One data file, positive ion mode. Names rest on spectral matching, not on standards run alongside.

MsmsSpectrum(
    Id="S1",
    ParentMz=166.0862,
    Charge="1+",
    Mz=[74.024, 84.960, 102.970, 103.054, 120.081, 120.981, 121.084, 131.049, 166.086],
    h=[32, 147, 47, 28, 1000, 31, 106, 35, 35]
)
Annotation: [M+H]+, C9H11NO2, c1(CC(N)C(=O)O)ccccc1, Phenylalanine [level 2]. tR 0.9 min.
Peaks:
166.086 C9H12NO2+ (precursor)
131.049 C9H7O+ loss of H2O + NH3
120.081 C8H10N+ loss of CH2O2
103.054 C8H7+ loss of CH5NO2

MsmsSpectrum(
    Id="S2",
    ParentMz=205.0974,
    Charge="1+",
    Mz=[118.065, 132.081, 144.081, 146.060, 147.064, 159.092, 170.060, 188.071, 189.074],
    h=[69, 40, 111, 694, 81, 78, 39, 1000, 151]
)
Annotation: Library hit: Tryptophan; C11H12N2O2; [M+H]+; O=C(O)C(N)Cc1c[nH]c2ccccc12. Ambiguous: O=C(O)CNCc1c[nH]c2ccccc12 fits too. tR 1.1 min.
Peaks:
188.071 C11H10NO2+ loss of NH3
170.060 C11H8NO+ loss of H2O + NH3
159.092 C10H11N2+ loss of CH2O2
146.060 C9H8NO+ loss of C2H5NO
144.081 C10H10N+ loss of CH3NO2
132.081 C9H10N+ loss of C2H3NO2
118.065 C8H8N+ loss of C3H5NO2

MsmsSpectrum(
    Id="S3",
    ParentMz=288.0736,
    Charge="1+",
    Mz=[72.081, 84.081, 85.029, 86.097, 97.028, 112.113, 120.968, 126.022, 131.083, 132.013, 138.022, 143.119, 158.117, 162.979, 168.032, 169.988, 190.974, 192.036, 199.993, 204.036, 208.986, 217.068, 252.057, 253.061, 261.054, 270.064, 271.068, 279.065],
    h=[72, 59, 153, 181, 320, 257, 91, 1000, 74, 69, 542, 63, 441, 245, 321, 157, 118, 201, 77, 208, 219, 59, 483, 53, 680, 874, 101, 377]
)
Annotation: Ion C8H18NO8S+, likely [M+H]+ of C8H17NO8S; structure open. tR 1.0 min.
Peaks:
270.064 C8H16NO7S+ loss of H2O
168.032 C4H10NO4S+ loss of C4H8O4
158.117 C8H16NO2+ loss of H2O6S
138.022 C3H8NO3S+ loss of C5H10O5
126.022 C2H8NO3S+ loss of C6H10O5
112.113 C7H14N+ loss of CH4O8S
97.028 C5H5O2+ loss of C3H13NO6S
86.097 C5H12N+
85.029 C4H5O2+
84.081 C5H10N+
72.081 C4H10N+
Chance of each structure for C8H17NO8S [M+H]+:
O=S(=O)(O)CCNC1OC(CO)C(O)C(O)C1O 6%
O=CC(NCCS(=O)(=O)O)C(O)C(O)C(O)CO (in silico) 4%
O=C(CNCCS(=O)(=O)O)C(O)C(O)C(O)CO 4%
O=S(=O)(O)CCNCC1(O)OC(CO)C(O)C1O (in silico) 3%
other 83%

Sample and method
Source: Mus musculus
Acquired on: Q-Exactive
Preparation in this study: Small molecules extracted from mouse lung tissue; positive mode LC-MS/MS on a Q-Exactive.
Method: positive mode LC-MS/MS, Q-Exactive
Treatment: air control
Latitude and longitude as deposited: 32.84 N, 117.26 W
Material: lung tissue
Setting: On counter
Genotype: LDLR knockout
Medium: high-fat diet
Time: 4 weeks
Data set: Mouse Lung Tissue Extract
